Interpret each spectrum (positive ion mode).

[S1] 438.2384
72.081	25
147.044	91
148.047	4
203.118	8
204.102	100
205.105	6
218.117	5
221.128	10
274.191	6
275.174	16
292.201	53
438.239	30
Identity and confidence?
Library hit: Dicoumaroyl Spermidine; C25H31N3O4; [M+H]+; O=C(C=Cc1ccc(O)cc1)NCCCCNCCCNC(=O)C=Cc1ccc(O)cc1. Retention time: 180 s.
Peaks:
  72.081 C4H10N+
  147.044 C9H7O2+ coumaroyl acylium
  203.118 C12H15N2O+
  204.102 C12H14NO2+ (*CCCNC(=O)C=Cc1ccc(O)cc1)
  221.128 C12H17N2O2+ (*NCCCNC(=O)C=Cc1ccc(O)cc1)
  274.191 C16H24N3O+
  275.174 C16H23N2O2+
  292.201 C16H26N3O2+
  438.239 C25H32N3O4+ precursor

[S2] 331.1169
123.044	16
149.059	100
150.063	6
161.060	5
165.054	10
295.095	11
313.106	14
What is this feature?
Likely formula C18H18O6 ([M+H]+, ion C18H19O6+). Confidence 0.99. Retention time: 179 s.
Possible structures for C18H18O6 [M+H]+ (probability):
  0.13 3,4-bis[(3,4-dihydroxyphenyl)methyl]oxolan-2-one, O=C1OCC(Cc2ccc(O)c(O)c2)C1Cc1ccc(O)c(O)c1
  0.06 O=C1OCC(Cc2cc(O)cc(O)c2)C1Cc1cc(O)cc(O)c1 (in silico)
  0.81 not listed
Peaks:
  123.044 C7H7O2+
  149.059 C9H9O2+
  161.060 C10H9O2+
  165.054 C9H9O3+
  295.095 C18H15O4+ (2 H2O lost)
  313.106 C18H17O5+ (H2O lost)

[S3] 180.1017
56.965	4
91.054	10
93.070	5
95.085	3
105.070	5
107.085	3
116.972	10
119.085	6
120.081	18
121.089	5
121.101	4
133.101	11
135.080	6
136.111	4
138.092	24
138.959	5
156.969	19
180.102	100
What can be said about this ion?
Ion formula C10H14NO2+; adduct and structure open. Confidence 0.90. Retention time: 186 s.
Peaks:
  91.054 C7H7+ (C3H7NO2 lost)
  93.070 C7H9+ (C3H5NO2 lost)
  95.085 C7H11+ (C3H3NO2 lost)
  105.070 C8H9+ (C2H5NO2 lost)
  107.085 C8H11+ (C2H3NO2 lost)
  119.085 C9H11+ (CH3NO2 lost)
  120.081 C8H10N+ (C2H4O2 lost)
  121.089 C8H11N+•
  121.101 C9H13+ (CHNO2 lost)
  135.080 C9H11O+ (CH3NO lost)
  136.111 C9H14N+ (CO2 lost)
  138.092 C8H12NO+ (C2H2O lost)
  180.102 C10H14NO2+ precursor

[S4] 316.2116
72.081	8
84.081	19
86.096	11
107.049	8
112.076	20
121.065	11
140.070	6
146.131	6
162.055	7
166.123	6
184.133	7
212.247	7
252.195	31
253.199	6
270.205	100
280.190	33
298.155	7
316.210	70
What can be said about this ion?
Likely formula C16H29NO5 ([M+H]+, ion C16H30NO5+). Confidence 0.93. Retention time: 183 s.
Peaks:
  72.081 C4H10N+
  84.081 C5H10N+
  86.096 C5H12N+
  107.049 C7H7O+
  112.076 C6H10NO+
  121.065 C8H9O+
  140.070 C7H10NO2+
  162.055 C9H8NO2+
  166.123 C10H16NO+
  184.133 C10H18NO2+
  252.195 C15H26NO2+ (CH2O2 + H2O lost)
  270.205 C15H28NO3+ (CH2O2 lost)
  280.190 C16H26NO3+ (2 H2O lost)
  316.210 C16H30NO5+ precursor

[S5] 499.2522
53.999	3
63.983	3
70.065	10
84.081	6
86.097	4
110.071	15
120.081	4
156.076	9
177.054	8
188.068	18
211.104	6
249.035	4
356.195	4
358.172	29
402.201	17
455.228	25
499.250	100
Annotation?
Likely formula C24H36N4O6 ([M+Na]+, ion C24H36N4NaO6+). Confidence 0.95. Retention time: 186 s.
Possible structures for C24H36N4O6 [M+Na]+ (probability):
  0.10 CCC(C)C(N)C(=O)NC(C(=O)NC(Cc1ccccc1)C(=O)N1CCCC1C(=O)O)C(C)O (in silico)
  0.04 CCC(C)C(NC(=O)C(N)C(C)O)C(=O)NC(Cc1ccccc1)C(=O)N1CCCC1C(=O)O (in silico)
  0.86 not listed
Peaks:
  70.065 C4H8N+
  84.081 C5H10N+
  86.097 C5H12N+
  110.071 C5H8N3+
  120.081 C8H10N+
  156.076 C6H10N3O2+
  177.054 C10H9O3+
  188.068 C9H11NNaO2+
  356.195 C18H27N3NaO3+
  358.172 C17H25N3NaO4+
  499.250 C24H36N4NaO6+ precursor

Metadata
Organism: Mus musculus
Acquired on: Q Exactive
Treatment: MV
Method: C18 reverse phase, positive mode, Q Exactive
Strain: C57BL/6N
Sleep: sleep deprivation
Material: stool
Extract: methanol-water (1:1)
Time: pre sleep deprivation
Latitude and longitude as deposited: 42.06 N, 87.67 W
Dataset: ONR Primary - Stool
MassIVE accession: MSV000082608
